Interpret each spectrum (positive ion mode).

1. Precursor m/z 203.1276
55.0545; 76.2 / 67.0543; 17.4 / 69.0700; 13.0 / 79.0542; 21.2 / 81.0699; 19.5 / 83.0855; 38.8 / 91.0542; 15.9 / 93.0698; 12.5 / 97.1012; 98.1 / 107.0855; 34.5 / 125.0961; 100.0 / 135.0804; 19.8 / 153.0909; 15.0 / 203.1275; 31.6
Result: Fragments: 125.0961 C8H13O+, 107.0855 C8H11+, 97.1012 C7H13+, 83.0855 C6H11+, 79.0542 C6H7+, 55.0545 C4H7+. The ion is C10H19O4+. RT = 3.0 min

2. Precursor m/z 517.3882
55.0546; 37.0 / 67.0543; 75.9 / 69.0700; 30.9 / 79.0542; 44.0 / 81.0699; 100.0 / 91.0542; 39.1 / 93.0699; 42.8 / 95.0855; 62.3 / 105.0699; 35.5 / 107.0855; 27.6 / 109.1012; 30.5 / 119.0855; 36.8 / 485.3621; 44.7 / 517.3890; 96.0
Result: Assigned ions: 81.0699 C6H9+, 67.0543 C5H7+. The ion is C32H53O5+. RT = 3.0 min

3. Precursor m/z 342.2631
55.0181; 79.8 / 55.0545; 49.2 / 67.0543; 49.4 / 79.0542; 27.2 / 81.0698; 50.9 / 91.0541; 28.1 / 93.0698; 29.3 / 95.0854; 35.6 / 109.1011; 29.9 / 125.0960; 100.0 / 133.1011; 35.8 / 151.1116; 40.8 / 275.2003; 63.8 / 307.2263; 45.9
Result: Main product ions: 275.2003 C18H27O2+, 125.0960 C8H13O+, 55.0181 C3H3O+. The ion is C19H36NO4+. RT = 3.1 min

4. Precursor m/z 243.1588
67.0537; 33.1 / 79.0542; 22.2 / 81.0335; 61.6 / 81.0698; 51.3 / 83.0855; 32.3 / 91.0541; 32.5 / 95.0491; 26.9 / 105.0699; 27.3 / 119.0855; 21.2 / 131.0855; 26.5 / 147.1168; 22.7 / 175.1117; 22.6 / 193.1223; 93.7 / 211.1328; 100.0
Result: Assigned ions: 211.1328 C12H19O3+, 193.1223 C12H17O2+. Likely formula C13H22O4 ([M+H]+, ion C13H23O4+). RT = 3.0 min

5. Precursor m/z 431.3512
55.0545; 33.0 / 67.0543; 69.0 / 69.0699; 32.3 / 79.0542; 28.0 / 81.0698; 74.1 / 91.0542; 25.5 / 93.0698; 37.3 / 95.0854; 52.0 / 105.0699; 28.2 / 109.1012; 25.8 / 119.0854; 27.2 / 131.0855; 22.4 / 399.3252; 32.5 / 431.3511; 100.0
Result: Fragment formulas: 95.0854 C7H11+, 81.0698 C6H9+, 67.0543 C5H7+. The ion is C28H47O3+. RT = 3.0 min

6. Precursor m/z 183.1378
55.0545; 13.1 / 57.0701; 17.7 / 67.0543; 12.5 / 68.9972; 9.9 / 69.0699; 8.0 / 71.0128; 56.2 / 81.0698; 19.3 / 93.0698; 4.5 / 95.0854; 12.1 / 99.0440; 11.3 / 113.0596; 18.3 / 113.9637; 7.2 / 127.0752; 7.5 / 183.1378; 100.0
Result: Likely formula C11H18O2 ([M+H]+, ion C11H19O2+). RT = 3.1 min.
Structure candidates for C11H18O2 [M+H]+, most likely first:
- 18% 2-hexyl-2,3-dihydropyran-4-one, CCCCCCC1CC(=O)C=CO1
- 4% 4-hexyl-3-hydroxycyclopent-2-en-1-one, CCCCCCC1CC(=O)C=C1O
- 4% 3-methyl-2-pentyl-2,3-dihydropyran-4-one, CCCCCC1OC=CC(=O)C1C
- 4% 2-methyl-2-pentyl-3H-pyran-4-one, CCCCCC1(C)CC(=O)C=CO1
- 70% other

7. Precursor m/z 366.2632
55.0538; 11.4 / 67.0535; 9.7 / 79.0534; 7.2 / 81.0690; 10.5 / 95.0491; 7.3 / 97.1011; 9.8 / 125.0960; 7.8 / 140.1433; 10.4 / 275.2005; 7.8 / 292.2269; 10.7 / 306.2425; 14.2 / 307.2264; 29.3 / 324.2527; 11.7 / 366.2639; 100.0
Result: Fragment formulas: 324.2527 C19H34NO3+, 307.2264 C19H31O3+, 306.2425 C19H32NO2+, 292.2269 C18H30NO2+, 81.0690 C6H9+, 55.0538 C4H7+. The ion is C21H36NO4+. RT = 3.1 min

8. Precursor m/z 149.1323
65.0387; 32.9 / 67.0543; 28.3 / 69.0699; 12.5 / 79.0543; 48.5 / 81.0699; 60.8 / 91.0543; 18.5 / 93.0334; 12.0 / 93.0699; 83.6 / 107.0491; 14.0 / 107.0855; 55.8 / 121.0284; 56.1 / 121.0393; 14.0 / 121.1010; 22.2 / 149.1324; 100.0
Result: Peaks explained: 107.0855 C8H11+, 93.0699 C7H9+, 81.0699 C6H9+, 79.0543 C6H7+, 67.0543 C5H7+, 65.0387 C5H5+. The ion is C11H17+. RT = 3.1 min

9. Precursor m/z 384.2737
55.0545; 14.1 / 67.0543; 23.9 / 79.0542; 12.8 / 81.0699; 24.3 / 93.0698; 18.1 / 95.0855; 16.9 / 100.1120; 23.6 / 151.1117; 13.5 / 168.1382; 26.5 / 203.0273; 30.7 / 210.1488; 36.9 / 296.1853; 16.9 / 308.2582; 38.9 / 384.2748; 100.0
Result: Fragments: 308.2582 C19H34NO2+, 210.1488 C12H20NO2+, 168.1382 C10H18NO+. The ion is C21H38NO5+. RT = 3.0 min

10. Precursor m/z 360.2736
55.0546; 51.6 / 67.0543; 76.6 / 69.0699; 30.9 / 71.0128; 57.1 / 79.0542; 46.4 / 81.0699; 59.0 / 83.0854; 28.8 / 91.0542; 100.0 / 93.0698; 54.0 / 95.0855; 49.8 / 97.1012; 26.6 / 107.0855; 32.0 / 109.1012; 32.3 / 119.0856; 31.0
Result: Main product ions: 91.0542 C7H7+, 81.0699 C6H9+, 71.0128 C3H3O2+, 67.0543 C5H7+. The ion is C19H38NO5+. RT = 3.0 min

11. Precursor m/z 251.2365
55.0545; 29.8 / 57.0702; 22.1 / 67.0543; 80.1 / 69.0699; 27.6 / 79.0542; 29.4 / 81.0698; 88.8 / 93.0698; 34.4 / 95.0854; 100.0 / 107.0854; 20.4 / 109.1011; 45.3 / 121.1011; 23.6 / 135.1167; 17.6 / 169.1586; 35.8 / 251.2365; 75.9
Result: Fragment formulas: 95.0854 C7H11+, 81.0698 C6H9+. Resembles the [M+H-H2O]+ spectrum of FA 18:2 (m/z 263.2369); the precursor differs by -C. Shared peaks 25, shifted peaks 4. Ion formula C17H31O+. Treat the relationship as a lead only. RT = 3.1 min

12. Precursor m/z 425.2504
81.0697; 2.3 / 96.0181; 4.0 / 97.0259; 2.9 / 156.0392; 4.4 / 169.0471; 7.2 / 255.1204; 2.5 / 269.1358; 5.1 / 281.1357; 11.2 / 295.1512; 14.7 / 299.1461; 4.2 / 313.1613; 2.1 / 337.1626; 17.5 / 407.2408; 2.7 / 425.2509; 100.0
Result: Peaks explained: 337.1626 C16H26NaO6+, 295.1512 C14H24NaO5+. Likely formula C21H38O7 ([M+Na]+, ion C21H38NaO7+). RT = 3.1 min

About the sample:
Organism or sample type: Mus musculus
Instrument: Q Exactive
Study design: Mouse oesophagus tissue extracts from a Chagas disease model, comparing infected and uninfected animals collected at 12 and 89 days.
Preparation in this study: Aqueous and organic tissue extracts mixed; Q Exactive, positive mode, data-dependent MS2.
This injection: material: oesophagus tissue; method: Q Exactive, positive mode, ddMS2; extract: aqueous and organic extracts mixed
Title: Mice GIMap Oesophagus Positive
MassIVE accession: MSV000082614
